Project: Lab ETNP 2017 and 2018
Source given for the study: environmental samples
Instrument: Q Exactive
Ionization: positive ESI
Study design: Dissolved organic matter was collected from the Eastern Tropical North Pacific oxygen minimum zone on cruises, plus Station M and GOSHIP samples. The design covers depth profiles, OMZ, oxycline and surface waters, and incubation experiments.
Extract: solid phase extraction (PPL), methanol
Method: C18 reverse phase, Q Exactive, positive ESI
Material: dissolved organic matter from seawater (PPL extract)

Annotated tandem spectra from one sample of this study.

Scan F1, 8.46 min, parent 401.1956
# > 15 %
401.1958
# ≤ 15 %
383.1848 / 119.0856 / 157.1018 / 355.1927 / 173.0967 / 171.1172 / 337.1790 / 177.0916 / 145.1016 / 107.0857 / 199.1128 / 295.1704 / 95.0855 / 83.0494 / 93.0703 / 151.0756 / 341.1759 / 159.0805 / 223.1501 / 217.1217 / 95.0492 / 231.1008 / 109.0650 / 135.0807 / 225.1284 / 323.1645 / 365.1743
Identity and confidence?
The ion is C23H29O6+.
Assigned peaks: 83.0494 C5H7O+ | 93.0703 C7H9+ | 95.0492 C6H7O+ | 95.0855 C7H11+ | 107.0857 C8H11+ | 109.0650 C7H9O+ | 119.0856 C9H11+ | 135.0807 C9H11O+ | 145.1016 C11H13+ | 151.0756 C9H11O2+ | 157.1018 C12H13+ | 159.0805 C11H11O+ | 171.1172 C13H15+ | 173.0967 C12H13O+ | 177.0916 C11H13O2+ | 199.1128 C14H15O+ | 217.1217 C14H17O2+ loss of C9H12O4 | 225.1284 C16H17O+ loss of C7H12O5 | 295.1704 C20H23O2+ loss of C3H6O4 | 323.1645 C21H23O3+ loss of C2H6O3 | 337.1790 C22H25O3+ loss of CH2O2 + H2O | 341.1759 C21H25O4+ loss of C2H4O2 | 365.1743 C23H25O4+ loss of 2 H2O | 383.1848 C23H27O5+ loss of H2O | 401.1958 C23H29O6+ precursor

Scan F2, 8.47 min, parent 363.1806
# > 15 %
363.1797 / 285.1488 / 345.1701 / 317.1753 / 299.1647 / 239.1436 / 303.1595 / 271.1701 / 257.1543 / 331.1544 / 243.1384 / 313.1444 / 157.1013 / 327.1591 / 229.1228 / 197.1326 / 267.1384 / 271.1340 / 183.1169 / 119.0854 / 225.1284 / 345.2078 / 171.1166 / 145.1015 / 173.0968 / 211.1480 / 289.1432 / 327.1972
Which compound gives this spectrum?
The ion is C20H27O6+.
Assigned peaks: 119.0854 C9H11+ | 145.1015 C11H13+ | 157.1013 C12H13+ | 171.1166 C13H15+ loss of C7H12O6 | 173.0968 C12H13O+ loss of C8H14O5 | 183.1169 C14H15+ loss of C6H12O6 | 197.1326 C15H17+ loss of C5H10O6 | 211.1480 C16H19+ loss of C4H8O6 | 225.1284 C16H17O+ loss of C4H10O5 | 229.1228 C15H17O2+ loss of C5H10O4 | 239.1436 C17H19O+ loss of C3H8O5 | 243.1384 C16H19O2+ loss of C4H8O4 | 257.1543 C17H21O2+ loss of C3H6O4 | 267.1384 C18H19O2+ loss of C2H8O4 | 271.1340 C17H19O3+ loss of C3H8O3 | 271.1701 C18H23O2+ loss of C2H4O4 | 285.1488 C18H21O3+ loss of C2H6O3 | 289.1432 C17H21O4+ loss of C3H6O2 | 299.1647 C19H23O3+ loss of CH2O2 + H2O | 303.1595 C18H23O4+ loss of C2H4O2 | 313.1444 C19H21O4+ loss of CH6O2 | 317.1753 C19H25O4+ loss of CH2O2 | 327.1591 C20H23O4+ loss of 2 H2O | 331.1544 C19H23O5+ loss of CH4O | 345.1701 C20H25O5+ loss of H2O | 363.1797 C20H27O6+ precursor

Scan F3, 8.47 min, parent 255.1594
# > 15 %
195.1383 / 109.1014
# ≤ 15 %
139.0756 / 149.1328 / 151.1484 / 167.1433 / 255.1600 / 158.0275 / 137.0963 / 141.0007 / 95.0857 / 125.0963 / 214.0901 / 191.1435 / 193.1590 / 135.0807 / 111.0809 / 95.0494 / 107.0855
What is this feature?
The ion is C14H23O4+.
Assigned peaks: 95.0857 C7H11+ loss of C7H12O4 | 109.1014 C8H13+ loss of C6H10O4 | 125.0963 C8H13O+ loss of C6H10O3 | 137.0963 C9H13O+ loss of C5H10O3 | 139.0756 C8H11O2+ loss of C6H12O2 | 149.1328 C11H17+ loss of C3H6O4 | 151.1484 C11H19+ loss of C3H4O4 | 167.1433 C11H19O+ loss of C3H4O3 | 191.1435 C13H19O+ loss of CH2O2 + H2O | 195.1383 C12H19O2+ loss of C2H4O2 | 255.1600 C14H23O4+ precursor

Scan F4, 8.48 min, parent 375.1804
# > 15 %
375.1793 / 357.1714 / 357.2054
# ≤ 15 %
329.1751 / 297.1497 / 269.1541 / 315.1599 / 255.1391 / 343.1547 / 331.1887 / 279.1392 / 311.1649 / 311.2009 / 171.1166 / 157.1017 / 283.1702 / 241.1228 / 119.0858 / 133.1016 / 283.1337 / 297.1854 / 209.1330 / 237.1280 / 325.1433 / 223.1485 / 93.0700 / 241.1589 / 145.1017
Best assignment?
The ion is C21H27O6+.
Assigned peaks: 93.0700 C7H9+ | 119.0858 C9H11+ | 133.1016 C10H13+ | 145.1017 C11H13+ | 157.1017 C12H13+ | 171.1166 C13H15+ | 209.1330 C16H17+ loss of C5H10O6 | 223.1485 C17H19+ loss of C4H8O6 | 237.1280 C17H17O+ loss of C4H10O5 | 241.1228 C16H17O2+ loss of C5H10O4 | 241.1589 C17H21O+ loss of C4H6O5 | 255.1391 C17H19O2+ loss of C4H8O4 | 269.1541 C18H21O2+ loss of C3H6O4 | 279.1392 C19H19O2+ loss of C2H8O4 | 283.1337 C18H19O3+ loss of C3H8O3 | 283.1702 C19H23O2+ loss of C2H4O4 | 297.1497 C19H21O3+ loss of C2H6O3 | 297.1854 C20H25O2+ loss of CH2O4 | 311.1649 C20H23O3+ loss of CH2O2 + H2O | 315.1599 C19H23O4+ loss of C2H4O2 | 325.1433 C20H21O4+ loss of CH6O2 | 329.1751 C20H25O4+ loss of CH2O2 | 343.1547 C20H23O5+ loss of CH4O | 357.1714 C21H25O5+ loss of H2O | 375.1793 C21H27O6+ precursor

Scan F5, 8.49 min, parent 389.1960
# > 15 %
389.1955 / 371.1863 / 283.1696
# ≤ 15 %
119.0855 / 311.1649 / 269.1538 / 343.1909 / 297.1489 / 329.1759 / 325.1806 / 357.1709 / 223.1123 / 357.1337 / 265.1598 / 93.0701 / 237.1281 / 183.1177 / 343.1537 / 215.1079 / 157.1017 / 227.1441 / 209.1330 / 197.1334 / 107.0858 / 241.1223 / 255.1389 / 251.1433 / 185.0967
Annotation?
The ion is C22H29O6+.
Assigned peaks: 93.0701 C7H9+ | 107.0858 C8H11+ | 119.0855 C9H11+ | 157.1017 C12H13+ | 183.1177 C14H15+ | 185.0967 C13H13O+ | 197.1334 C15H17+ loss of C7H12O6 | 209.1330 C16H17+ loss of C6H12O6 | 215.1079 C14H15O2+ loss of C8H14O4 | 223.1123 C16H15O+ loss of C6H14O5 | 227.1441 C16H19O+ loss of C6H10O5 | 237.1281 C17H17O+ loss of C5H12O5 | 241.1223 C16H17O2+ loss of C6H12O4 | 251.1433 C18H19O+ loss of C4H10O5 | 255.1389 C17H19O2+ loss of C5H10O4 | 265.1598 C19H21O+ loss of C3H8O5 | 269.1538 C18H21O2+ loss of C4H8O4 | 283.1696 C19H23O2+ loss of C3H6O4 | 297.1489 C19H21O3+ loss of C3H8O3 | 311.1649 C20H23O3+ loss of C2H6O3 | 325.1806 C21H25O3+ loss of CH2O2 + H2O | 329.1759 C20H25O4+ loss of C2H4O2 | 343.1537 C20H23O5+ loss of C2H6O | 343.1909 C21H27O4+ loss of CH2O2 | 357.1709 C21H25O5+ loss of CH4O | 371.1863 C22H27O5+ loss of H2O | 389.1955 C22H29O6+ precursor

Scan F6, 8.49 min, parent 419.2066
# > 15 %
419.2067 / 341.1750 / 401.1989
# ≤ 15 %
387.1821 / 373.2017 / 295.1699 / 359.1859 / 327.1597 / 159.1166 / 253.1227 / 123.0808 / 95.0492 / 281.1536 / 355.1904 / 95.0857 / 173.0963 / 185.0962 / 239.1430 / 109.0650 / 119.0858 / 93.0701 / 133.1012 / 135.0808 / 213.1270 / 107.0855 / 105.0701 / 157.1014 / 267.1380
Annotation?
The ion is C23H31O7+.
Assigned peaks: 93.0701 C7H9+ | 95.0492 C6H7O+ | 95.0857 C7H11+ | 105.0701 C8H9+ | 107.0855 C8H11+ | 109.0650 C7H9O+ | 119.0858 C9H11+ | 123.0808 C8H11O+ | 133.1012 C10H13+ | 135.0808 C9H11O+ | 157.1014 C12H13+ | 159.1166 C12H15+ | 173.0963 C12H13O+ | 185.0962 C13H13O+ | 213.1270 C15H17O+ | 239.1430 C17H19O+ loss of C6H12O6 | 253.1227 C17H17O2+ loss of C6H14O5 | 267.1380 C18H19O2+ loss of C5H12O5 | 281.1536 C19H21O2+ loss of C4H10O5 | 295.1699 C20H23O2+ loss of C3H8O5 | 327.1597 C20H23O4+ loss of C3H8O3 | 341.1750 C21H25O4+ loss of C2H6O3 | 355.1904 C22H27O4+ loss of CH2O2 + H2O | 359.1859 C21H27O5+ loss of C2H4O2 | 373.2017 C22H29O5+ loss of CH2O2 | 387.1821 C22H27O6+ loss of CH4O | 419.2067 C23H31O7+ precursor

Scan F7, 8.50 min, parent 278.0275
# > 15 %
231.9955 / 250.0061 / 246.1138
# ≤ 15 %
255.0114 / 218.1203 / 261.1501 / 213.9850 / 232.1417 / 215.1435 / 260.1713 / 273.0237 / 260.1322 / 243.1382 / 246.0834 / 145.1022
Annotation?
Not annotated.

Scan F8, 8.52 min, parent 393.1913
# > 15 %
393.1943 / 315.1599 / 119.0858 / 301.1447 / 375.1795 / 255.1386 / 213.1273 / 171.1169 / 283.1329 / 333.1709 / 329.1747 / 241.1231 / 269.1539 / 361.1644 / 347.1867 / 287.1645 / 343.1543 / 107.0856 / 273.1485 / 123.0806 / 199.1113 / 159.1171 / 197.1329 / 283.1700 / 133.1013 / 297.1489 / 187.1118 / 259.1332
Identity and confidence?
Unassigned.

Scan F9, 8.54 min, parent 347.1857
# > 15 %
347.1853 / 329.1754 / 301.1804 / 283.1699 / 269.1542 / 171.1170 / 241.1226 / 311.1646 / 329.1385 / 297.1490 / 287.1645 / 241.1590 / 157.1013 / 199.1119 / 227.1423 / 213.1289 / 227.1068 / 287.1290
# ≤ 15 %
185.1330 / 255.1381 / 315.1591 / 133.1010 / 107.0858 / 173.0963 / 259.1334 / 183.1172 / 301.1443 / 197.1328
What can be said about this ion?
The ion is C20H27O5+.
Assigned peaks: 107.0858 C8H11+ | 133.1010 C10H13+ | 157.1013 C12H13+ loss of C8H14O5 | 171.1170 C13H15+ loss of C7H12O5 | 173.0963 C12H13O+ loss of C8H14O4 | 183.1172 C14H15+ loss of C6H12O5 | 185.1330 C14H17+ loss of C6H10O5 | 197.1328 C15H17+ loss of C5H10O5 | 199.1119 C14H15O+ loss of C6H12O4 | 227.1068 C15H15O2+ loss of C5H12O3 | 241.1226 C16H17O2+ loss of C4H10O3 | 241.1590 C17H21O+ loss of C3H6O4 | 255.1381 C17H19O2+ loss of C3H8O3 | 259.1334 C16H19O3+ loss of C4H8O2 | 269.1542 C18H21O2+ loss of C2H6O3 | 283.1699 C19H23O2+ loss of CH2O2 + H2O | 287.1290 C17H19O4+ loss of C3H8O | 287.1645 C18H23O3+ loss of C2H4O2 | 297.1490 C19H21O3+ loss of CH6O2 | 301.1443 C18H21O4+ loss of C2H6O | 301.1804 C19H25O3+ loss of CH2O2 | 311.1646 C20H23O3+ loss of 2 H2O | 315.1591 C19H23O4+ loss of CH4O | 329.1754 C20H25O4+ loss of H2O | 347.1853 C20H27O5+ precursor

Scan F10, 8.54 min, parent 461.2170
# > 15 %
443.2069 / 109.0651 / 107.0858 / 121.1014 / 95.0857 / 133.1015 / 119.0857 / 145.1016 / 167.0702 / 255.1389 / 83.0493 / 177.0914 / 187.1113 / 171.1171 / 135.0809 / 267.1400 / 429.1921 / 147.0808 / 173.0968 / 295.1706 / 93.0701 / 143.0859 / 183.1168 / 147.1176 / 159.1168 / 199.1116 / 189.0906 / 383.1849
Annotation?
Ion C25H33O8+, likely [M+H]+ of C25H32O8; structure open.
Assigned peaks: 83.0493 C5H7O+ | 93.0701 C7H9+ | 95.0857 C7H11+ | 107.0858 C8H11+ | 109.0651 C7H9O+ | 119.0857 C9H11+ | 121.1014 C9H13+ | 133.1015 C10H13+ | 135.0809 C9H11O+ | 143.0859 C11H11+ | 145.1016 C11H13+ | 147.0808 C10H11O+ | 147.1176 C11H15+ | 159.1168 C12H15+ | 167.0702 C9H11O3+ | 171.1171 C13H15+ | 173.0968 C12H13O+ | 177.0914 C11H13O2+ | 183.1168 C14H15+ | 187.1113 C13H15O+ | 189.0906 C12H13O2+ | 199.1116 C14H15O+ | 255.1389 C17H19O2+ | 295.1706 C20H23O2+ loss of C5H10O6 | 383.1849 C23H27O5+ loss of C2H6O3 | 429.1921 C24H29O7+ loss of CH4O | 443.2069 C25H31O7+ loss of H2O

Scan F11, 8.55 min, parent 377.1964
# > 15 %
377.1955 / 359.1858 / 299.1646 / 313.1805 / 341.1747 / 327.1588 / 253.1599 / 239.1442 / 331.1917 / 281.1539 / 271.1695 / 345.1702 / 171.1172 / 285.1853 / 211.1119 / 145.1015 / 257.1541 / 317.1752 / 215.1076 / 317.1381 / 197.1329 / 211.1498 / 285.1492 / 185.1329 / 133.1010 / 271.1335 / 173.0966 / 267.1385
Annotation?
Ion C21H29O6+, likely [M+H]+ of C21H28O6; structure open.
Assigned peaks: 133.1010 C10H13+ | 145.1015 C11H13+ | 171.1172 C13H15+ | 173.0966 C12H13O+ | 185.1329 C14H17+ loss of C7H12O6 | 197.1329 C15H17+ loss of C6H12O6 | 211.1119 C15H15O+ loss of C6H14O5 | 215.1076 C14H15O2+ loss of C7H14O4 | 239.1442 C17H19O+ loss of C4H10O5 | 253.1599 C18H21O+ loss of C3H8O5 | 257.1541 C17H21O2+ loss of C4H8O4 | 267.1385 C18H19O2+ loss of C3H10O4 | 271.1335 C17H19O3+ loss of C4H10O3 | 271.1695 C18H23O2+ loss of C3H6O4 | 281.1539 C19H21O2+ loss of C2H8O4 | 285.1492 C18H21O3+ loss of C3H8O3 | 285.1853 C19H25O2+ loss of C2H4O4 | 299.1646 C19H23O3+ loss of C2H6O3 | 313.1805 C20H25O3+ loss of CH2O2 + H2O | 317.1381 C18H21O5+ loss of C3H8O | 317.1752 C19H25O4+ loss of C2H4O2 | 327.1588 C20H23O4+ loss of CH6O2 | 331.1917 C20H27O4+ loss of CH2O2 | 341.1747 C21H25O4+ loss of 2 H2O | 345.1702 C20H25O5+ loss of CH4O | 359.1858 C21H27O5+ loss of H2O | 377.1955 C21H29O6+ precursor

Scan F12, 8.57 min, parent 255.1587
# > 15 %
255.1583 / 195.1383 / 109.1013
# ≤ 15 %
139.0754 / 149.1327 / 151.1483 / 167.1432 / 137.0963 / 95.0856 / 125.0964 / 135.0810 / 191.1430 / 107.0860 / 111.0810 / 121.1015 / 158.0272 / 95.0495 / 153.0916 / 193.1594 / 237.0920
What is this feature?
The ion is C14H23O4+.
Assigned peaks: 95.0856 C7H11+ loss of C7H12O4 | 107.0860 C8H11+ loss of C6H12O4 | 109.1013 C8H13+ loss of C6H10O4 | 111.0810 C7H11O+ loss of C7H12O3 | 121.1015 C9H13+ loss of C5H10O4 | 125.0964 C8H13O+ loss of C6H10O3 | 135.0810 C9H11O+ loss of C5H12O3 | 137.0963 C9H13O+ loss of C5H10O3 | 139.0754 C8H11O2+ loss of C6H12O2 | 149.1327 C11H17+ loss of C3H6O4 | 151.1483 C11H19+ loss of C3H4O4 | 167.1432 C11H19O+ loss of C3H4O3 | 191.1430 C13H19O+ loss of CH2O2 + H2O | 195.1383 C12H19O2+ loss of C2H4O2 | 255.1583 C14H23O4+ precursor
